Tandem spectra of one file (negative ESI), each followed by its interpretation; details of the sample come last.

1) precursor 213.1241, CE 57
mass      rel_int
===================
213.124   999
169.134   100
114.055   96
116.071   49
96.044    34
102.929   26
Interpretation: Ion C10H17N2O3-, likely [M-H]- of C10H18N2O3; structure open. RT = 2.5 min.
Fragment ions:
  96.044: C5H6NO-
  114.055: C5H8NO2-
  116.071: C5H10NO2-
  169.134: C9H17N2O-
  213.124: C10H17N2O3- (precursor)
Chance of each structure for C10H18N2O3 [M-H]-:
  Valylproline, CC(C)C(N)C(=O)N1CCCC1C(=O)O: 0.13
  H-Pro-Val-OH, CC(C)C(NC(=O)C1CCCN1)C(=O)O: 0.08
  none of these: 0.79

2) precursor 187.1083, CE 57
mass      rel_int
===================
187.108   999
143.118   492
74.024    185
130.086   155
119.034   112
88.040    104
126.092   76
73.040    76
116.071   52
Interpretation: Ion C8H15N2O3-, likely [M-H]- of C8H16N2O3; structure open. RT = 2.5 min.
Fragment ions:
  73.040: C2H5N2O-
  74.024: C2H4NO2-
  88.040: C3H6NO2-
  116.071: C5H10NO2-
  126.092: C7H12NO-
  130.086: C6H12NO2-
  143.118: C7H15N2O-
  187.108: C8H15N2O3- (precursor)
Chance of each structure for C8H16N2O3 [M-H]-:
  Gly-Leu, CC(C)CC(NC(=O)CN)C(=O)O: 0.45
  Ala-Val, CC(N)C(=O)NC(C(=O)O)C(C)C: 0.09
  Gly-Ile, CCC(C)C(NC(=O)CN)C(=O)O: 0.06
  none of these: 0.40

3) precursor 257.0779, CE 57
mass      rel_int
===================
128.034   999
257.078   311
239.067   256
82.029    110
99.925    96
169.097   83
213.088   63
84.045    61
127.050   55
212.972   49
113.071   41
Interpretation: Composition C10H13N2O6-; not identified further. Class: Carboxylic acids and derivatives. RT = 2.6 min.
Fragment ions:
  82.029: C4H4NO-
  84.045: C4H6NO-
  113.071: C5H9N2O-
  127.050: C5H7N2O2-
  128.034: C5H6NO3-
  169.097: C8H13N2O2-
  213.088: C9H13N2O4-
  239.067: C10H11N2O5-
  257.078: C10H13N2O6- (precursor)

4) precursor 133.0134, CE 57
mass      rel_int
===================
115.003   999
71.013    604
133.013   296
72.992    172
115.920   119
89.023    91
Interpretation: Level 2: Malic acid | C4H6O5 | [M-H]- | O=C(O)CC(O)C(=O)O. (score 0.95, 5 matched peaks). RT = 2.6 min.
Fragment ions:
  71.013: C3H3O2-
  72.992: C2HO3-
  89.023: C3H5O3-
  115.003: C4H3O4-
  133.013: C4H5O5- (precursor)

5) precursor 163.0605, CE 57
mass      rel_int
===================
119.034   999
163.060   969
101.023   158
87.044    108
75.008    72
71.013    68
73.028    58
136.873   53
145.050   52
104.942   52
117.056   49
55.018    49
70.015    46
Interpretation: Ion formula probably C6H11O5-. RT = 2.6 min.
Fragment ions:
  55.018: C3H3O-
  71.013: C3H3O2-
  73.028: C3H5O2-
  75.008: C2H3O3-
  87.044: C4H7O2-
  101.023: C4H5O3-
  117.056: C5H9O3-
  119.034: C4H7O4-
  145.050: C6H9O4-
  163.060: C6H11O5- (precursor)

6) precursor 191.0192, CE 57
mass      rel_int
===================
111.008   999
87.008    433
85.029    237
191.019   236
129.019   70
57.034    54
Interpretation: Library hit: Citric acid; C6H8O7; [M-H]-; O=C(O)CC(O)(CC(=O)O)C(=O)O. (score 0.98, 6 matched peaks). RT = 2.6 min.
Fragment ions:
  57.034: C3H5O-
  85.029: C4H5O2-
  87.008: C3H3O3-
  111.008: C5H3O3-
  129.019: C5H5O4-
  191.019: C6H7O7- (precursor)

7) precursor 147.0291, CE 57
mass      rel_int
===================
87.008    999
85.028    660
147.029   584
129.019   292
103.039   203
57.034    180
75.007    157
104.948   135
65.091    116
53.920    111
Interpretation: Composition C5H7O5-; not identified further. RT = 2.6 min.
Fragment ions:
  57.034: C3H5O-
  75.007: C2H3O3-
  85.028: C4H5O2-
  87.008: C3H3O3-
  103.039: C4H7O3-
  129.019: C5H5O4-
  147.029: C5H7O5- (precursor)

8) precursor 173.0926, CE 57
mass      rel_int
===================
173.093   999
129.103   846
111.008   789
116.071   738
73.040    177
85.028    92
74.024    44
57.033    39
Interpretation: Composition C7H13N2O3-; not identified further. RT = 2.6 min.
Fragment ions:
  57.033: C3H5O-
  73.040: C2H5N2O-
  74.024: C2H4NO2-
  85.028: C4H5O2-
  116.071: C5H10NO2-
  129.103: C6H13N2O-
  173.093: C7H13N2O3- (precursor)

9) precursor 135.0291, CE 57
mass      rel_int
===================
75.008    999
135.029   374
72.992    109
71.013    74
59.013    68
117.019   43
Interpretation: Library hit: Threonic acid; C4H8O5; [M-H]-; C(=O)(O)C(O)C(O)CO. RT = 2.6 min.
Fragment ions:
  59.013: C2H3O2- acetate or sugar cross-ring ion
  71.013: C3H3O2-
  72.992: C2HO3-
  75.008: C2H3O3-
  117.019: C4H5O4-
  135.029: C4H7O5- (precursor)

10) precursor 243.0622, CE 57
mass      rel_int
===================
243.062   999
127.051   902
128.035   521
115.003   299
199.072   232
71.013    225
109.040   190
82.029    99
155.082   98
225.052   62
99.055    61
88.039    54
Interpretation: Composition C9H11N2O6-; not identified further. RT = 2.6 min.
Fragment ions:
  71.013: C3H3O2-
  82.029: C4H4NO-
  88.039: C3H6NO2-
  99.055: C4H7N2O-
  109.040: C5H5N2O-
  115.003: C4H3O4-
  127.051: C5H7N2O2-
  128.035: C5H6NO3-
  155.082: C7H11N2O2-
  199.072: C8H11N2O4-
  225.052: C9H9N2O5-
  243.062: C9H11N2O6- (precursor)

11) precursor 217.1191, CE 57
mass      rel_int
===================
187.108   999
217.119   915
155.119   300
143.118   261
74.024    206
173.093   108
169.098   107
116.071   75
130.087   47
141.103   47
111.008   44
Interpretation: Ion C9H17N2O4-, likely [M-H]- of C9H18N2O4; structure open. RT = 2.6 min.
Fragment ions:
  74.024: C2H4NO2-
  111.008: C5H3O3-
  116.071: C5H10NO2-
  130.087: C6H12NO2-
  141.103: C7H13N2O-
  143.118: C7H15N2O-
  155.119: C8H15N2O-
  169.098: C8H13N2O2-
  173.093: C7H13N2O3-
  187.108: C8H15N2O3-
  217.119: C9H17N2O4- (precursor)
Chance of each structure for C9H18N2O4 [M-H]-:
  Leu-Ser, CC(C)CC(N)C(=O)NC(CO)C(=O)O: 0.16
  isoleucylserine, CCC(C)C(N)C(=O)NC(CO)C(=O)O: 0.11
  none of these: 0.73

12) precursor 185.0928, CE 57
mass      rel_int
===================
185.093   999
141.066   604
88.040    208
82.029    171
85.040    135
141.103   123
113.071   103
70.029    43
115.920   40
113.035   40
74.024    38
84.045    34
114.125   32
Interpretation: Ion C8H13N2O3-, likely [M-H]- of C8H14N2O3; structure open. RT = 2.6 min.
Fragment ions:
  70.029: C3H4NO-
  74.024: C2H4NO2-
  82.029: C4H4NO-
  84.045: C4H6NO-
  85.040: C3H5N2O-
  88.040: C3H6NO2-
  113.035: C4H5N2O2-
  113.071: C5H9N2O-
  141.066: C6H9N2O2-
  141.103: C7H13N2O-
  185.093: C8H13N2O3- (precursor)
Chance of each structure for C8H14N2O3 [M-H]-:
  H-pro-ala-oh, CC(NC(=O)C1CCCN1)C(=O)O: 0.40
  none of these: 0.60

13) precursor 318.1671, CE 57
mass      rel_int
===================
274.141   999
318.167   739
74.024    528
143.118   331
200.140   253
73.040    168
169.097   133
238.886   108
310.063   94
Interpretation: Ion C13H24N3O6-, likely [M-H]- of C13H25N3O6; structure open. RT = 2.6 min.
Fragment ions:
  73.040: C2H5N2O-
  74.024: C2H4NO2-
  143.118: C7H15N2O-
  169.097: C8H13N2O2-
  274.141: C11H20N3O5-
  318.167: C13H24N3O6- (precursor)
Chance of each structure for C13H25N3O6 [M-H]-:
  Ser-Ile-Thr, CCC(C)C(NC(=O)C(N)CO)C(=O)NC(C(=O)O)C(C)O: 0.07
  Thr-Ile-Ser, CCC(C)C(NC(=O)C(N)C(C)O)C(=O)NC(CO)C(=O)O: 0.05
  Ser-Leu-Thr, CC(C)CC(NC(=O)C(N)CO)C(=O)NC(C(=O)O)C(C)O: 0.04
  Thr-Leu-Ser, CC(C)CC(NC(=O)C(N)C(C)O)C(=O)NC(CO)C(=O)O: 0.04
  none of these: 0.80

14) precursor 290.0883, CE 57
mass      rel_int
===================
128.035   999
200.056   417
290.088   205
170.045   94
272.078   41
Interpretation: Ion C11H16NO8-, likely [M-H]- of C11H17NO8; structure open. RT = 2.7 min.
Fragment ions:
  128.035: C5H6NO3-
  170.045: C7H8NO4-
  200.056: C8H10NO5-
  272.078: C11H14NO7-
  290.088: C11H16NO8- (precursor)
Chance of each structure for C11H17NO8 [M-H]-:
  N-Fructosyl pyroglutamate, O=C(O)C1CCC(=O)N1CC1(O)OC(CO)C(O)C1O: 0.30
  O=C(O)C1CCC(=O)N1CC1(O)OCC(O)C(O)C1O: 0.17
  O=C(CN1C(=O)CCC1C(=O)O)C(O)C(O)C(O)CO: 0.05
  none of these: 0.48

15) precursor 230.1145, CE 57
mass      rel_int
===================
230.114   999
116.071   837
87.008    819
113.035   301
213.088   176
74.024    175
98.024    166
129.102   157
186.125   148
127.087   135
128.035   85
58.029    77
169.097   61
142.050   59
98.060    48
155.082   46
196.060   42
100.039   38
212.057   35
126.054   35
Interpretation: Composition C9H16N3O4-; not identified further. RT = 2.7 min.
Fragment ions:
  58.029: C2H4NO-
  74.024: C2H4NO2-
  87.008: C3H3O3-
  98.024: C4H4NO2-
  98.060: C5H8NO-
  100.039: C4H6NO2-
  113.035: C4H5N2O2-
  116.071: C5H10NO2-
  126.054: C6H8NO2-
  127.087: C6H11N2O-
  128.035: C5H6NO3-
  129.102: C6H13N2O-
  142.050: C6H8NO3-
  155.082: C7H11N2O2-
  169.097: C8H13N2O2-
  186.125: C8H16N3O2-
  213.088: C9H13N2O4-
  230.114: C9H16N3O4- (precursor)

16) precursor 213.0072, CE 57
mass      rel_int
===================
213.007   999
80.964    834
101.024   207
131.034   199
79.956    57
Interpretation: Composition C5H9O7S-; not identified further. RT = 2.7 min.
Fragment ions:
  80.964: HO3S-
  101.024: C4H5O3-
  131.034: C5H7O4-
  213.007: C5H9O7S- (precursor)

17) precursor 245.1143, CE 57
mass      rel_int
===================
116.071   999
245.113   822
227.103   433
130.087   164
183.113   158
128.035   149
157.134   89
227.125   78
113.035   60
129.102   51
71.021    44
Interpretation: [M-H]- of C10H18N2O5. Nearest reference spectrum Val-Glu, CC(C)C(N)C(=O)NC(CCC(=O)O)C(=O)O; the fit is partial, so an isomer is as likely. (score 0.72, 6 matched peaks). RT = 2.7 min.
Fragment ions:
  116.071: C5H10NO2-
  128.035: C5H6NO3-
  157.134: C8H17N2O-
  183.113: C9H15N2O2-
  227.103: C10H15N2O4-
  245.113: C10H17N2O5- (precursor)

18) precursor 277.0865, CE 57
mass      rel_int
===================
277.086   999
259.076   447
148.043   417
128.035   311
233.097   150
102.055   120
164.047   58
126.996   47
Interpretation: Composition C10H17N2O5S-; not identified further. RT = 2.7 min.
Fragment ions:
  102.055: C4H8NO2-
  126.996: C4H3N2OS-
  128.035: C5H6NO3-
  148.043: C5H10NO2S-
  233.097: C9H17N2O3S-
  259.076: C10H15N2O4S-
  277.086: C10H17N2O5S- (precursor)

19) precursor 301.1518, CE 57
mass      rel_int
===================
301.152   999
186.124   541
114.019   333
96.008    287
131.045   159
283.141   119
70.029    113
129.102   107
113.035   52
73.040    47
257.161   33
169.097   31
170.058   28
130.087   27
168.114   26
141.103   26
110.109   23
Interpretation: Composition C12H21N4O5-; not identified further. RT = 2.7 min.
Fragment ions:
  70.029: C3H4NO-
  73.040: C2H5N2O-
  96.008: C4H2NO2-
  113.035: C4H5N2O2-
  114.019: C4H4NO3-
  129.102: C6H13N2O-
  130.087: C6H12NO2-
  131.045: C4H7N2O3-
  141.103: C7H13N2O-
  169.097: C8H13N2O2-
  186.124: C8H16N3O2-
  257.161: C11H21N4O3-
  283.141: C12H19N4O4-
  301.152: C12H21N4O5- (precursor)

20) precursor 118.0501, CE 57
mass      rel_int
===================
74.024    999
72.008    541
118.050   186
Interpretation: [M-H]- of C4H9NO3: threonine, CC(O)C(N)C(=O)O. RT = 2.7 min.
Fragment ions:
  72.008: C2H2NO2-
  74.024: C2H4NO2- glycinate
  118.050: C4H8NO3- (precursor)
Chance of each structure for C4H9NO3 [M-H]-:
  threonine, CC(O)C(N)C(=O)O: 0.93
  none of these: 0.07

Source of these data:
Instrument: Thermo Q Exactive HF hybrid Orbitrap
Study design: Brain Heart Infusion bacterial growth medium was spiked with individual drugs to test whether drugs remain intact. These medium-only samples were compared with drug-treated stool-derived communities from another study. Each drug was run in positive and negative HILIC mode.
Medium: Brain Heart Infusion
Treatment: Clotrimazole
Dose: 20 µM
Run type: medium control
Material: bacterial growth medium
Data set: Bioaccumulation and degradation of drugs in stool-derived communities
